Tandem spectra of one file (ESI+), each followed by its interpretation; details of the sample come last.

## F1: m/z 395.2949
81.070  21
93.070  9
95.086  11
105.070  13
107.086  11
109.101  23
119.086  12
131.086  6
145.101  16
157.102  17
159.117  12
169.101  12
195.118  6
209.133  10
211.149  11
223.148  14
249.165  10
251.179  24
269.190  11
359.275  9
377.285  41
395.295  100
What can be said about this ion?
The ion is C27H39O2+. Class: Steroids and steroid derivatives. Confidence 0.99. RT = 3.4 min.
Peaks:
  81.070: C6H9+
  93.070: C7H9+
  95.086: C7H11+
  105.070: C8H9+
  107.086: C8H11+
  109.101: C8H13+
  119.086: C9H11+
  131.086: C10H11+
  145.101: C11H13+
  157.102: C12H13+
  159.117: C12H15+
  169.101: C13H13+
  195.118: C15H15+
  209.133: C16H17+
  211.149: C16H19+
  223.148: C17H19+
  249.165: C19H21+
  251.179: C19H23+
  269.190: C19H25O+
  359.275: C27H35+ (loss of 2 H2O)
  377.285: C27H37O+ (loss of H2O)
  395.295: C27H39O2+ precursor

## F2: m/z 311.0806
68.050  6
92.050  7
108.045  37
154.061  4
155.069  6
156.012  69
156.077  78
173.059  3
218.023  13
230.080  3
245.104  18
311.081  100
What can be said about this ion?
C12H14N4O4S, seen as [M+H]+. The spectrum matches Sulfadimethoxine, COc1cc(NS(=O)(=O)c2ccc(N)cc2)nc(OC)n1 (MSI level 2). Could also be Sulfadoxine (COc1ncnc(NS(=O)(=O)c2ccc(N)cc2)c1OC). (Benzenoids > Benzene and substituted derivatives). RT = 3.6 min.
Peaks:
  92.050: C6H6N+
  108.045: C6H6NO+
  154.061: C6H8N3O2+
  156.012: C6H6NO2S+
  156.077: C6H10N3O2+
  218.023: C6H8N3O4S+ (loss of C6H7N)
  245.104: C12H13N4O2+ (loss of H2O2S)
  311.081: C12H15N4O4S+ precursor

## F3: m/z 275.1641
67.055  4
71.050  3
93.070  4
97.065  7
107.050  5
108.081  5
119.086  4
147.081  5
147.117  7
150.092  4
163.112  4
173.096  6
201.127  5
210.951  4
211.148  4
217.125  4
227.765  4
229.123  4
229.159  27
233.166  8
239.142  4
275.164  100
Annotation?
The ion is C17H23O3+. Confidence 0.99. RT = 3.4 min.
Peaks:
  67.055: C5H7+
  71.050: C4H7O+
  93.070: C7H9+
  97.065: C6H9O+
  107.050: C7H7O+
  119.086: C9H11+
  147.081: C10H11O+
  147.117: C11H15+
  163.112: C11H15O+
  173.096: C12H13O+
  201.127: C14H17O+ (loss of C3H6O2)
  211.148: C16H19+ (loss of CH2O2 + H2O)
  229.123: C15H17O2+ (loss of C2H6O)
  229.159: C16H21O+ (loss of CH2O2)
  275.164: C17H23O3+ precursor

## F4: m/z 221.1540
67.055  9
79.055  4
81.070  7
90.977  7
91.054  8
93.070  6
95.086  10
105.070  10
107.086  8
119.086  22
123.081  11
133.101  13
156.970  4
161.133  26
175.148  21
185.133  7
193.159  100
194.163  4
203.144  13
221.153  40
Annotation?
The ion is C14H21O2+. Confidence 1.00. RT = 3.7 min.
Peaks:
  67.055: C5H7+
  79.055: C6H7+
  81.070: C6H9+
  91.054: C7H7+
  93.070: C7H9+
  95.086: C7H11+
  105.070: C8H9+
  107.086: C8H11+
  119.086: C9H11+
  123.081: C8H11O+ (loss of C6H10O)
  133.101: C10H13+ (loss of C4H8O2)
  161.133: C12H17+ (loss of C2H4O2)
  175.148: C13H19+ (loss of CH2O2)
  185.133: C14H17+ (loss of 2 H2O)
  193.159: C13H21O+ (loss of CO)
  203.144: C14H19O+ (loss of H2O)
  221.153: C14H21O2+ precursor

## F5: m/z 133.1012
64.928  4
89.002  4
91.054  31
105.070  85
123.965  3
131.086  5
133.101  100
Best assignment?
The ion is C10H13+. Confidence 1.00. RT = 3.6 min.
Peaks:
  91.054: C7H7+ (loss of C3H6)
  105.070: C8H9+ (loss of C2H4)
  133.101: C10H13+ precursor

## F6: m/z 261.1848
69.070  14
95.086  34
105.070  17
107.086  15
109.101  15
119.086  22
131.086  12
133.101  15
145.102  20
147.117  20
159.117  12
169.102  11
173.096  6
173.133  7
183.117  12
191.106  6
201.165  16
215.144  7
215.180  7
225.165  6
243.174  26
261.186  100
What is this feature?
The ion is C17H25O2+. Confidence 0.99. RT = 3.6 min.
Peaks:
  69.070: C5H9+
  95.086: C7H11+
  105.070: C8H9+
  107.086: C8H11+
  109.101: C8H13+
  119.086: C9H11+
  131.086: C10H11+
  133.101: C10H13+
  145.102: C11H13+
  147.117: C11H15+
  159.117: C12H15+
  173.096: C12H13O+ (loss of C5H12O)
  173.133: C13H17+ (loss of C4H8O2)
  183.117: C14H15+ (loss of C3H10O2)
  191.106: C12H15O2+ (loss of C5H10)
  201.165: C15H21+ (loss of C2H4O2)
  215.144: C15H19O+ (loss of C2H6O)
  215.180: C16H23+ (loss of CH2O2)
  225.165: C17H21+ (loss of 2 H2O)
  243.174: C17H23O+ (loss of H2O)
  261.186: C17H25O2+ precursor

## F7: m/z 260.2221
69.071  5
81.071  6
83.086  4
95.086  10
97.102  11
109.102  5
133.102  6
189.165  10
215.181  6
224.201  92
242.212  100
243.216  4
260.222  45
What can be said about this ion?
Likely formula C14H29NO3 ([M+H]+, ion C14H30NO3+). Class: Fatty Acyls. Confidence 0.99. RT = 3.5 min.
Peaks:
  69.071: C5H9+
  81.071: C6H9+
  83.086: C6H11+
  95.086: C7H11+
  97.102: C7H13+
  109.102: C8H13+
  133.102: C10H13+
  189.165: C14H21+ (loss of H9NO3)
  224.201: C14H26NO+ (loss of 2 H2O)
  242.212: C14H28NO2+ (loss of H2O)
  260.222: C14H30NO3+ precursor

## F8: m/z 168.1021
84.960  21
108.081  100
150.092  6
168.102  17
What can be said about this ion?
Likely formula C9H13NO2 ([M+H]+, ion C9H14NO2+). Confidence 0.99. RT = 3.4 min.
Peaks:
  108.081: C7H10N+ (loss of C2H4O2)
  150.092: C9H12NO+ (loss of H2O)
  168.102: C9H14NO2+ precursor

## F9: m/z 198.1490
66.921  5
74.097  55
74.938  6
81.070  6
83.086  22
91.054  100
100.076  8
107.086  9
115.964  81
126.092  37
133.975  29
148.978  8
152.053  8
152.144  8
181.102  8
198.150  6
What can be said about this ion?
The ion is C11H20NO2+. Confidence 0.99. RT = 3.6 min.
Peaks:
  74.097: C4H12N+
  81.070: C6H9+
  83.086: C6H11+
  91.054: C7H7+
  100.076: C5H10NO+ (loss of C6H10O)
  107.086: C8H11+ (loss of C3H9NO2)
  126.092: C7H12NO+ (loss of C4H8O)
  152.144: C10H18N+ (loss of CH2O2)
  198.150: C11H20NO2+ precursor

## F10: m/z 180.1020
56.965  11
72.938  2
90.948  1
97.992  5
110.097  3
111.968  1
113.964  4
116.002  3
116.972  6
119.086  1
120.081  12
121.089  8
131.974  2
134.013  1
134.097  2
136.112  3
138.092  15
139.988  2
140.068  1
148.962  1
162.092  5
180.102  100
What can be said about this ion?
The ion is C10H14NO2+. Confidence 0.99. RT = 3.7 min.
Peaks:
  110.097: C7H12N+ (loss of C3H2O2)
  119.086: C9H11+ (loss of CH3NO2)
  120.081: C8H10N+ (loss of C2H4O2)
  121.089: C8H11N+•
  134.097: C9H12N+ (loss of CH2O2)
  136.112: C9H14N+ (loss of CO2)
  138.092: C8H12NO+ (loss of C2H2O)
  162.092: C10H12NO+ (loss of H2O)
  180.102: C10H14NO2+ precursor

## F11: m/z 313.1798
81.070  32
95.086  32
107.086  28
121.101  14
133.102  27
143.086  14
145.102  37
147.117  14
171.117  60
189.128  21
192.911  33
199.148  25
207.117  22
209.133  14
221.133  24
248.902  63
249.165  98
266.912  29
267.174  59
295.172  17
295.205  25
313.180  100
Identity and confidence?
The ion is C20H25O3+. Confidence 1.00. RT = 3.5 min.
Peaks:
  81.070: C6H9+
  95.086: C7H11+
  107.086: C8H11+
  121.101: C9H13+
  133.102: C10H13+
  143.086: C11H11+
  145.102: C11H13+
  147.117: C11H15+
  171.117: C13H15+
  189.128: C13H17O+
  199.148: C15H19+
  207.117: C16H15+
  209.133: C16H17+
  221.133: C17H17+ (loss of C3H8O3)
  249.165: C19H21+ (loss of CH2O2 + H2O)
  267.174: C19H23O+ (loss of CH2O2)
  313.180: C20H25O3+ precursor

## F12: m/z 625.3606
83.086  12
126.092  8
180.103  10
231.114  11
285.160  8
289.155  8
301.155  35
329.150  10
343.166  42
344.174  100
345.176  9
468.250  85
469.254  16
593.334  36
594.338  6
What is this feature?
Likely formula C34H48N4O7 ([M+H]+, ion C34H49N4O7+). Confidence 0.98. RT = 3.8 min.
Peaks:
  83.086: C6H11+
  126.092: C7H12NO+
  180.103: C10H14NO2+
  231.114: C13H15N2O2+
  285.160: C17H21N2O2+
  289.155: C16H21N2O3+
  301.155: C17H21N2O3+
  329.150: C18H21N2O4+
  343.166: C19H23N2O4+
  344.174: C19H24N2O4+•
  468.250: C26H34N3O5+
  593.334: C33H45N4O6+ (loss of CH4O)

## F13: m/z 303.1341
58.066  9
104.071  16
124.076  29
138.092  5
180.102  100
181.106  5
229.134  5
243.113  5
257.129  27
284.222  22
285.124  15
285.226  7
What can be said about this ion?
Likely formula C16H18N2O4 ([M+H]+, ion C16H19N2O4+). Confidence 0.89. RT = 3.6 min.
Structure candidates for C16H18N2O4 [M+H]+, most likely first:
  C=CC1=C(C)C(=CC2=C(C)C(CCC(=O)O)C(=O)N2)NC1=O (0.17)
  other (0.83)
Peaks:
  58.066: C3H8N+
  104.071: C4H10NO2+
  124.076: C7H10NO+
  138.092: C8H12NO+
  180.102: C10H14NO2+
  229.134: C14H17N2O+ (loss of C2H2O3)
  243.113: C14H15N2O2+ (loss of C2H4O2)
  257.129: C15H17N2O2+ (loss of CH2O2)
  285.124: C16H17N2O3+ (loss of H2O)

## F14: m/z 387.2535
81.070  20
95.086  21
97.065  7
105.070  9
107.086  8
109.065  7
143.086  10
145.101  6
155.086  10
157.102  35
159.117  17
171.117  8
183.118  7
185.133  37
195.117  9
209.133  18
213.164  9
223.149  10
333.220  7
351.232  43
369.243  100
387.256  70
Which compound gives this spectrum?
The ion is C24H35O4+. Class: Steroids and steroid derivatives. Confidence 1.00. RT = 3.6 min.
Peaks:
  81.070: C6H9+
  95.086: C7H11+
  97.065: C6H9O+
  105.070: C8H9+
  107.086: C8H11+
  109.065: C7H9O+
  143.086: C11H11+
  145.101: C11H13+
  155.086: C12H11+
  157.102: C12H13+
  159.117: C12H15+
  171.117: C13H15+
  183.118: C14H15+
  185.133: C14H17+
  195.117: C15H15+
  209.133: C16H17+
  213.164: C16H21+
  223.149: C17H19+
  351.232: C24H31O2+ (loss of 2 H2O)
  369.243: C24H33O3+ (loss of H2O)
  387.256: C24H35O4+ precursor

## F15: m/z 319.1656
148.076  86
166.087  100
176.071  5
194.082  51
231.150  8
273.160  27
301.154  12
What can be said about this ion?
Likely formula C17H22N2O4 ([M+H]+, ion C17H23N2O4+). Confidence 0.95. RT = 3.5 min.
Peaks:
  148.076: C9H10NO+
  166.087: C9H12NO2+
  176.071: C10H10NO2+
  194.082: C10H12NO3+
  231.150: C14H19N2O+ (loss of C3H4O3)
  273.160: C16H21N2O2+ (loss of CH2O2)
  301.154: C17H21N2O3+ (loss of H2O)

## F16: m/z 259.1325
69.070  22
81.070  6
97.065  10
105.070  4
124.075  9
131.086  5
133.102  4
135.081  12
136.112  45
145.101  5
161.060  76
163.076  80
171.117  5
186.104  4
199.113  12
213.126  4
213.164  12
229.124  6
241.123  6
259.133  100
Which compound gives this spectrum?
The ion is C16H19O3+. Confidence 1.00. RT = 3.7 min.
Peaks:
  69.070: C5H9+
  81.070: C6H9+
  97.065: C6H9O+
  105.070: C8H9+
  131.086: C10H11+
  133.102: C10H13+
  135.081: C9H11O+
  145.101: C11H13+
  161.060: C10H9O2+ (loss of C6H10O)
  163.076: C10H11O2+ (loss of C6H8O)
  171.117: C13H15+ (loss of C3H4O3)
  199.113: C14H15O+ (loss of C2H4O2)
  229.124: C15H17O2+ (loss of CH2O)
  241.123: C16H17O2+ (loss of H2O)
  259.133: C16H19O3+ precursor

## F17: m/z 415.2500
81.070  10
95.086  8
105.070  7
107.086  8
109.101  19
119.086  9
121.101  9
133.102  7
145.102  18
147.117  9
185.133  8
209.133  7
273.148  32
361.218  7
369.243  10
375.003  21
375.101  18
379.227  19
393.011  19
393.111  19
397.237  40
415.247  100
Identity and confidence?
The ion is C25H35O5+. Confidence 0.98. RT = 3.7 min.
Peaks:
  81.070: C6H9+
  95.086: C7H11+
  105.070: C8H9+
  107.086: C8H11+
  109.101: C8H13+
  119.086: C9H11+
  121.101: C9H13+
  133.102: C10H13+
  145.102: C11H13+
  147.117: C11H15+
  185.133: C14H17+
  209.133: C16H17+
  273.148: C17H21O3+
  361.218: C25H29O2+ (loss of 3 H2O)
  369.243: C24H33O3+ (loss of CH2O2)
  379.227: C25H31O3+ (loss of 2 H2O)
  397.237: C25H33O4+ (loss of H2O)
  415.247: C25H35O5+ precursor

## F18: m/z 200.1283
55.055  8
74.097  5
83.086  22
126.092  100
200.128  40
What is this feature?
Likely formula C10H17NO3 ([M+H]+, ion C10H18NO3+). Confidence 0.96. RT = 3.3 min.
Peaks:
  55.055: C4H7+
  74.097: C4H12N+
  83.086: C6H11+
  126.092: C7H12NO+ (loss of C3H6O2)
  200.128: C10H18NO3+ precursor

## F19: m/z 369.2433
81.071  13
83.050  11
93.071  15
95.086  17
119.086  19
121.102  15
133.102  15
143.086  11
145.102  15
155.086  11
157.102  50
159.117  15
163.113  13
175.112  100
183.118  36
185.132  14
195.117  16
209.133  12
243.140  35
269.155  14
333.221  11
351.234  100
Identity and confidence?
The ion is C24H33O3+. Confidence 0.99. RT = 3.7 min.
Peaks:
  81.071: C6H9+
  83.050: C5H7O+
  93.071: C7H9+
  95.086: C7H11+
  119.086: C9H11+
  121.102: C9H13+
  133.102: C10H13+
  143.086: C11H11+
  145.102: C11H13+
  155.086: C12H11+
  159.117: C12H15+
  175.112: C12H15O+
  183.118: C14H15+
  185.132: C14H17+
  195.117: C15H15+
  209.133: C16H17+
  269.155: C18H21O2+
  333.221: C24H29O+ (loss of 2 H2O)
  351.234: C24H31O2+ (loss of H2O)

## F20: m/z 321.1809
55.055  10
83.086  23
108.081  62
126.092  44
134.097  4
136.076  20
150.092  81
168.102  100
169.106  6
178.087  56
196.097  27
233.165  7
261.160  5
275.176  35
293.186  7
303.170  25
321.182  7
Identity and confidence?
Likely formula C17H24N2O4 ([M+H]+, ion C17H25N2O4+). Confidence 0.92. RT = 3.7 min.
Peaks:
  55.055: C4H7+
  83.086: C6H11+
  108.081: C7H10N+
  126.092: C7H12NO+
  134.097: C9H12N+
  136.076: C8H10NO+
  150.092: C9H12NO+
  168.102: C9H14NO2+
  178.087: C10H12NO2+
  196.097: C10H14NO3+
  233.165: C14H21N2O+ (loss of C3H4O3)
  261.160: C15H21N2O2+ (loss of C2H4O2)
  275.176: C16H23N2O2+ (loss of CH2O2)
  293.186: C16H25N2O3+ (loss of CO)
  303.170: C17H23N2O3+ (loss of H2O)
  321.182: C17H25N2O4+ precursor

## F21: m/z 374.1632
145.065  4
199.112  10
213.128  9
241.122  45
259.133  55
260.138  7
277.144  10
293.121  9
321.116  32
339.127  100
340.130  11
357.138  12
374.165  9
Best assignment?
Likely formula C17H24O6S ([M+NH4]+, ion C17H28NO6S+). Confidence 0.98. RT = 3.5 min.
Peaks:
  145.065: C10H9O+
  199.112: C14H15O+
  213.128: C15H17O+
  241.122: C16H17O2+
  259.133: C16H19O3+
  277.144: C16H21O4+ (loss of CH7NO2S)
  293.121: C16H21O3S+ (loss of CH7NO3)
  321.116: C17H21O4S+ (loss of 2 H2O + NH3)
  339.127: C17H23O5S+ (loss of H2O + NH3)
  357.138: C17H25O6S+ (loss of NH3)
  374.165: C17H28NO6S+ precursor

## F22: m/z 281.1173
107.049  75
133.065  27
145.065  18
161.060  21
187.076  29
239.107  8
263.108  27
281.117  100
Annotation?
The ion is C18H17O3+. Confidence 1.00. RT = 3.3 min.
Peaks:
  107.049: C7H7O+
  133.065: C9H9O+
  145.065: C10H9O+
  161.060: C10H9O2+
  187.076: C12H11O2+ (loss of C6H6O)
  239.107: C16H15O2+ (loss of C2H2O)
  263.108: C18H15O2+ (loss of H2O)
  281.117: C18H17O3+ precursor

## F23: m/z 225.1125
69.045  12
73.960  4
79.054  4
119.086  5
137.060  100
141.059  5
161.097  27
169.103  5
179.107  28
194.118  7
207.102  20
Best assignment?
Likely formula C12H16O4 ([M+H]+, ion C12H17O4+). Confidence 0.94. RT = 3.3 min.
Peaks:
  79.054: C6H7+
  119.086: C9H11+
  137.060: C8H9O2+ (loss of C4H8O2)
  161.097: C11H13O+ (loss of CH2O2 + H2O)
  179.107: C11H15O2+ (loss of CH2O2)
  207.102: C12H15O3+ (loss of H2O)

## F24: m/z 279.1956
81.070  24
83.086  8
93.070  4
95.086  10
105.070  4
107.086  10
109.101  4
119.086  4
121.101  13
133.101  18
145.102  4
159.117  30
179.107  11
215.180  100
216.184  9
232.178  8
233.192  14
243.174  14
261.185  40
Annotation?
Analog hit: 12,15-dihydroxy-7-methyl-8-oxabicyclo[11.3.0]hexadeca-2,10-dien-9-one | CC1CCCC=CC2CC(O)CC2C(O)C=CC(=O)O1 | [M+H-H2O]+ | delta +16.0313 | +CH4. That gives C17H27O3+. The formula is firmer than the structure. RT = 3.8 min.
Peaks:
  81.070: C6H9+
  83.086: C6H11+
  93.070: C7H9+
  95.086: C7H11+
  105.070: C8H9+
  107.086: C8H11+
  109.101: C8H13+
  119.086: C9H11+
  121.101: C9H13+
  133.101: C10H13+
  145.102: C11H13+
  159.117: C12H15+
  179.107: C11H15O2+
  215.180: C16H23+ (loss of CH2O2 + H2O)
  243.174: C17H23O+ (loss of 2 H2O)
  261.185: C17H25O2+ (loss of H2O)

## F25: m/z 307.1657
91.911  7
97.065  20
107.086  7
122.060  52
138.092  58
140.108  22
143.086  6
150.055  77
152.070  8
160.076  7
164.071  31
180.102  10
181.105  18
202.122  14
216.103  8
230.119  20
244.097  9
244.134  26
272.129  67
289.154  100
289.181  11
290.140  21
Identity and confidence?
The ion is C16H23N2O4+. Confidence 0.98. RT = 3.5 min.
Peaks:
  97.065: C6H9O+
  107.086: C8H11+
  122.060: C7H8NO+
  138.092: C8H12NO+
  140.108: C8H14NO+
  143.086: C11H11+
  150.055: C8H8NO2+
  152.070: C8H10NO2+
  160.076: C10H10NO+
  164.071: C9H10NO2+
  180.102: C10H14NO2+
  202.122: C13H16NO+
  216.103: C13H14NO2+ (loss of C3H9NO2)
  230.119: C14H16NO2+ (loss of C2H7NO2)
  244.097: C14H14NO3+ (loss of C2H9NO)
  244.134: C15H18NO2+ (loss of CH5NO2)
  272.129: C16H18NO3+ (loss of H2O + NH3)
  289.154: C16H21N2O3+ (loss of H2O)
  290.140: C16H20NO4+ (loss of NH3)

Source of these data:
Species: Rattus norvegicus
Acquired on: Q Exactive
Preparation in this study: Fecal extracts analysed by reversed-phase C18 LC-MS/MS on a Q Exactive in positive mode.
Material: feces
Setting: chronic disruption of rhythms
Treatment: prebiotic diet
Dataset: ONR Primary - Rat - fecal
Keywords: ONR, Stool, metabolomics, sleep, GNPS
